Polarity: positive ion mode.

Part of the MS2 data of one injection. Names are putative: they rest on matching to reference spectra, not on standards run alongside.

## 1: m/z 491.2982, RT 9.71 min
81.070 216 C6H9+
93.070 171 C7H9+
95.085 236 C7H11+
107.085 190 C8H11+
109.101 250 C8H13+
119.085 173 C9H11+
121.101 227
133.101 170
159.117 176
491.302 999 precursor
Call: Likely formula C28H42O7 ([M+H]+, ion C28H43O7+). Confidence 0.73.
Possible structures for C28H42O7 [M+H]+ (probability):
Hemibrevetoxin B, C=CC=CCCC1OC2CCC3(C)OC4C(O)CC(CC(=C)C=O)OC4CC3OC2CCC1(C)O, p=20%
other, p=80%

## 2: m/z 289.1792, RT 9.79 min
95.085 236 C7H11+
107.085 211 C8H11+
109.101 181 C8H13+
119.085 193 C9H11+
145.101 237
159.117 246
243.174 278 C17H23O+ loss of CH2O2
271.133 213
271.169 583 C18H23O2+ loss of H2O
289.179 999 precursor
Call: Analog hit: 3,8,12,16-tetramethyl-7,18-dioxatricyclo[13.3.0.06,8]octadeca-2,11,15-trien-17-one | CC1=CCCC2(C)OC2CCC(C)=CC2OC(=O)C(C)=C2CC1 | [M+H]+ | delta -28.0313 | -C2H4. Formula C18H24O3, [M+H]+. The formula is firmer than the structure.

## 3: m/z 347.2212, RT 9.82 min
81.070 233 C6H9+
95.085 291 C7H11+
107.085 257 C8H11+
109.101 312 C8H13+
119.085 250 C9H11+
121.101 221
145.101 220
159.117 233
329.211 263 C21H29O3+ loss of H2O
347.219 999 precursor
Call: Composition C21H31O4+; not identified further. Confidence 1.00.
Possible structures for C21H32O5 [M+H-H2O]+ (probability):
Tetrahydrocortisone, CC12CCC(O)CC1CCC1C2C(=O)CC2(C)C1CCC2(O)C(=O)CO, p=12%
other, p=88%

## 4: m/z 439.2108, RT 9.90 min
81.070 692 C6H9+
93.070 592 C7H9+
95.085 869 C7H11+
105.070 999 C8H9+
107.085 776 C8H11+
109.101 773 C8H13+
119.085 503 C9H11+
121.101 601
123.117 516 C9H15+
159.117 520
Call: Composition C26H31O6+; not identified further. Confidence 0.93.

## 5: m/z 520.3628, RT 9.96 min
81.070 96 C6H9+
93.070 85 C7H9+
95.085 119 C7H11+
107.085 84 C8H11+
109.101 97 C8H13+
119.085 88 C9H11+
184.073 195
236.149 638 C10H22NO5+
502.355 120
520.364 999 precursor
Call: Lipid: LDGTS 20:5 (C30H49NO6, [M+H]+). Double-bond position and branching are not determined.

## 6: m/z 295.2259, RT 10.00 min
81.070 593 C6H9+
95.085 697 C7H11+
107.085 531 C8H11+
109.101 542 C8H13+
121.101 470
123.117 999 C9H15+
249.184 392 C16H25O2+ loss of C2H6O
259.169 477
277.179 945
277.215 666 C18H29O2+ loss of H2O
Call: Composition C18H31O3+; not identified further. Confidence 0.97.

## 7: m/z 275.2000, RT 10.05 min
95.085 217 C7H11+
107.085 245 C8H11+
109.101 645 C8H13+
121.101 624
135.080 362
161.132 313 C12H17+
229.195 241 C17H25+ loss of CH2O2
231.210 999 C17H27+ loss of CO2
257.153 238
275.200 601 precursor
Call: Composition C18H27O2+; not identified further. Confidence 1.00.

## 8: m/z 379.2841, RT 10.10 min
81.070 815 C6H9+
93.070 548 C7H9+
95.085 999 C7H11+
107.085 867 C8H11+
109.101 840 C8H13+
119.085 681 C9H11+
121.101 777
133.101 726
145.101 609
361.222 805
Call: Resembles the [M+H]+ spectrum of Sterebin A (CC(=O)C=CC1C(C)(O)C(O)C(O)C2C(C)(C)CCCC21C, m/z 311.2217); the precursor differs by +C5H8. Likely C23H38O4, observed as [M+H]+. Treat the relationship as a lead only.

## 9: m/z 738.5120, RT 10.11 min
86.060 387
100.112 319 C6H14N+
114.055 999 C5H8NO2+
128.107 496 C7H14NO+
156.102 447 C8H14NO2+
184.073 196
295.200 329 C16H27N2O3+
326.241 274
411.296 854
413.276 221 C20H37N4O5+
Call: Level 3: C37H67N7O8 | [M+H]+ | Ternatin or isomer | C1(=O)C(CC(C)C)NC(=O)C(CC(C)C)N(C)C(=O)C(C)N(C)C(=O)C(C(C)CC)NC(=O)C(C(O)C(C)C)NC(=O)C(C)N(C)C(=O)C(C)N1C. Class: Organic acids and derivatives / Carboxylic acids and derivatives.

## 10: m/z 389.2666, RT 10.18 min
81.070 151 C6H9+
93.070 115 C7H9+
95.085 190 C7H11+
107.085 171 C8H11+
109.101 159 C8H13+
119.085 144 C9H11+
121.101 143
371.217 141
371.258 169 C24H35O3+ loss of H2O
389.266 999 precursor
Call: Ion formula probably C24H37O4+. Confidence 0.80.

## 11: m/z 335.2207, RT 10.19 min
81.070 272 C6H9+
95.085 269 C7H11+
107.085 250 C8H11+
109.101 259 C8H13+
119.085 234 C9H11+
121.101 251
133.101 230
299.200 222 C20H27O2+ loss of 2 H2O
317.211 420 C20H29O3+ loss of H2O
335.220 999 precursor
Call: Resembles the [M+H]+ spectrum of 6-Oxocativic acid (CC1=CC(=O)C2C(C)(C)CCCC2(C)C1CCC(C)CC(=O)O, m/z 321.2424); the precursor differs by +O -H2. So [M+H]+ of C20H30O4. Likely change: CH2 oxidized to a carbonyl. Treat the relationship as a lead only.

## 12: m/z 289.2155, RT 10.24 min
95.085 314 C7H11+
109.101 351 C8H13+
119.085 379 C9H11+
133.101 385
145.101 263
173.132 312 C13H17+
187.148 515 C14H19+
271.169 360
271.205 355 C19H27O+ loss of H2O
289.215 999 precursor
Call: Composition C19H29O2+; not identified further. Confidence 1.00.
